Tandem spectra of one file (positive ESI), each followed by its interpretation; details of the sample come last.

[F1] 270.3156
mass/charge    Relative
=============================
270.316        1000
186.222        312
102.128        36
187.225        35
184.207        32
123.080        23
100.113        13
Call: Ion formula C18H40N+; adduct and structure open. Likely class: Organonitrogen compounds. (p = 1.00). RT 6.7 min.
Peak formulas, by exact mass: 270.316 = precursor; 186.222 = C12H28N+ (C6H12 lost); 184.207 = C12H26N+ (C6H14 lost); 102.128 = C6H16N+; 100.113 = C6H14N+

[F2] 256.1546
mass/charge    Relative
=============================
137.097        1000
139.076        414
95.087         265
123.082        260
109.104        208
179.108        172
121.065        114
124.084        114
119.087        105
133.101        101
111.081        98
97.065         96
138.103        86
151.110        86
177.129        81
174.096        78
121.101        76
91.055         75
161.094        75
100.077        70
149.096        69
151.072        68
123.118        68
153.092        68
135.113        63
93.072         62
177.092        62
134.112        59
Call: Ion formula C13H22NO4+; adduct and structure open. (p = 0.97). RT 9.4 min.
Peak formulas, by exact mass: 177.129 = C12H17O+ (CH5NO3 lost); 153.092 = C9H13O2+; 149.096 = C10H13O+; 139.076 = C8H11O2+; 133.101 = C10H13+; 119.087 = C9H11+; 111.081 = C7H11O+; 100.077 = C5H10NO+; 97.065 = C6H9O+; 95.087 = C7H11+; 91.055 = C7H7+

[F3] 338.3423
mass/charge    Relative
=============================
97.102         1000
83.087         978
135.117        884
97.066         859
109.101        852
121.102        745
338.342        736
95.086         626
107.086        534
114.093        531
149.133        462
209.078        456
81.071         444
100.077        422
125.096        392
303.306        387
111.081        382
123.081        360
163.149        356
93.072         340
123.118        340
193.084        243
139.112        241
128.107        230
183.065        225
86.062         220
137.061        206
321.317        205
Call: Level 3: C22H43NO | [M+H]+ | FA 22:1 amide or isomer. RT 9.6 min.
Peak formulas, by exact mass: 338.342 = precursor; 321.317 = C22H41O+ (NH3 lost); 303.306 = C22H39+ (H2O + NH3 lost); 163.149 = C12H19+; 149.133 = C11H17+; 139.112 = C9H15O+; 135.117 = C10H15+; 128.107 = C7H14NO+; 125.096 = C8H13O+; 114.093 = C6H12NO+; 111.081 = C7H11O+; 109.101 = C8H13+; 107.086 = C8H11+; 100.077 = C5H10NO+; 97.102 = C7H13+; 97.066 = C6H9O+; 95.086 = C7H11+; 93.072 = C7H9+; 83.087 = C6H11+; 81.071 = C6H9+

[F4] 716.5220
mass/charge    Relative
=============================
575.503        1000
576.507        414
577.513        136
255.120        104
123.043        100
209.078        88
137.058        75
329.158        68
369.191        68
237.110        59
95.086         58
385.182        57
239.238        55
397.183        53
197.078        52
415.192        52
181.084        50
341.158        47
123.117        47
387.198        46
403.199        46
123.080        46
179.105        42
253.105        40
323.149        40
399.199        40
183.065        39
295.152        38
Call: Fragments are those of a phosphatidylethanolamine. Mass fits PE 34:2, C39H74NO8P, as [M+H]+. RT 9.7 min.
Peak formulas, by exact mass: 575.503 = C37H67O4+; 253.105 = C20H13+; 239.238 = C16H31O+; 95.086 = C7H11+

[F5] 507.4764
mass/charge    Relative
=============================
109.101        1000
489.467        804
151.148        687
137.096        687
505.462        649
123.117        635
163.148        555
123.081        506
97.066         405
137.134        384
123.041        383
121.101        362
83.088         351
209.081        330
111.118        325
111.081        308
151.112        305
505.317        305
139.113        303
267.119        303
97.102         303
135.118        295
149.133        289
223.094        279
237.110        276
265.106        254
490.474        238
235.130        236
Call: Level 4: C33H62O3 | [M+H]+. RT 10.4 min.
Peak formulas, by exact mass: 489.467 = C33H61O2+ (H2O lost); 163.148 = C12H19+; 151.148 = C11H19+; 151.112 = C10H15O+; 149.133 = C11H17+; 139.113 = C9H15O+; 137.134 = C10H17+; 135.118 = C10H15+; 111.118 = C8H15+; 111.081 = C7H11O+; 109.101 = C8H13+; 97.102 = C7H13+; 97.066 = C6H9O+

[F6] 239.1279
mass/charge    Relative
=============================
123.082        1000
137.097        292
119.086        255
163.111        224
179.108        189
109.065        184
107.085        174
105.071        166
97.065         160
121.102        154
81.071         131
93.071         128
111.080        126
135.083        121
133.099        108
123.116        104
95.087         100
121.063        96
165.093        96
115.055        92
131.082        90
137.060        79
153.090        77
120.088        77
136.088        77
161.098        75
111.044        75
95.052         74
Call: Ion formula C13H19O4+; adduct and structure open. (p = 0.96). RT 10.9 min.
Peak formulas, by exact mass: 165.093 = C10H13O2+ (C3H6O2 lost); 161.098 = C11H13O+ (C2H6O3 lost); 135.083 = C9H11O+; 119.086 = C9H11+; 115.055 = C9H7+; 111.044 = C6H7O2+; 109.065 = C7H9O+; 107.085 = C8H11+; 105.071 = C8H9+; 97.065 = C6H9O+; 95.087 = C7H11+; 93.071 = C7H9+; 81.071 = C6H9+

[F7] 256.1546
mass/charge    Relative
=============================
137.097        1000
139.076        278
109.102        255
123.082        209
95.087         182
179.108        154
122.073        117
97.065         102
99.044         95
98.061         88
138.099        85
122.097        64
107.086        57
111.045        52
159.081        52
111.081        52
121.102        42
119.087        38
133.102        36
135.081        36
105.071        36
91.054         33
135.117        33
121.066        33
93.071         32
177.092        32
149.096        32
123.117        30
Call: Ion formula C13H22NO4+; adduct and structure open. (p = 0.97). RT 10.9 min.
Peak formulas, by exact mass: 159.081 = C11H11O+ (C2H11NO3 lost); 139.076 = C8H11O2+; 122.097 = C8H12N+; 111.081 = C7H11O+; 111.045 = C6H7O2+; 109.102 = C8H13+; 107.086 = C8H11+; 99.044 = C5H7O2+; 98.061 = C5H8NO+; 97.065 = C6H9O+; 95.087 = C7H11+

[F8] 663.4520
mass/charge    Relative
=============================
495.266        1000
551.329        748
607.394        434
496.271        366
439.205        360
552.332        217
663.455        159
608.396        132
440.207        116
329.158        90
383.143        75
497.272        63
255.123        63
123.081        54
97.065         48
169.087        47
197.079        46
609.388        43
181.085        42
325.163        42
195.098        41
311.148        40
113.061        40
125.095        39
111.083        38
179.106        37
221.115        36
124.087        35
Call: C42H63O4P, [M+H]+: Tris(2,4-di-tert-butylphenyl)phosphate or an isomer (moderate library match). CC(C)(C)c1ccc(OP(=O)(Oc2ccc(C(C)(C)C)cc2C(C)(C)C)Oc2ccc(C(C)(C)C)cc2C(C)(C)C)c(C(C)(C)C)c1. Belongs to Organic acids and derivatives / Organic phosphoric acids and derivatives. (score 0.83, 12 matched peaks). RT 11.5 min.
Peak formulas, by exact mass: 663.455 = precursor; 607.394 = C38H56O4P+ (C4H8 lost); 551.329 = C34H48O4P+; 495.266 = C30H40O4P+; 439.205 = C26H32O4P+; 383.143 = C22H24O4P+

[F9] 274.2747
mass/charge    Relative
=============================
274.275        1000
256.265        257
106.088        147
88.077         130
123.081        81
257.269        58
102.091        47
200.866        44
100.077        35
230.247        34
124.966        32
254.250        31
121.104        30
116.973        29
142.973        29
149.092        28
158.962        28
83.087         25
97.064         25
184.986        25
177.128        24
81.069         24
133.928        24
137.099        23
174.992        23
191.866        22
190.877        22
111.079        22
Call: Ion formula C16H36NO2+; adduct and structure open. (p = 0.97). RT 13.2 min.
Peak formulas, by exact mass: 274.275 = precursor; 256.265 = C16H34NO+ (H2O lost); 230.247 = C14H32NO+ (C2H4O lost); 106.088 = C4H12NO2+; 102.091 = C5H12NO+; 100.077 = C5H10NO+; 97.064 = C6H9O+; 88.077 = C4H10NO+; 83.087 = C6H11+; 81.069 = C6H9+
Structure candidates, most likely first: Lauryldiethanolamine, CCCCCCCCCCCCN(CCO)CCO as [M+H]+ 0.36; Palmitic acid, CCCCCCCCCCCCCCCC(=O)O as [M+NH4]+ 0.25; Methyl pentadecanoate, CCCCCCCCCCCCCCC(=O)OC as [M+NH4]+ 0.05; none of these 0.34

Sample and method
MS platform: maXis
Run type: blank
Project: legume consumption untargeted MS data
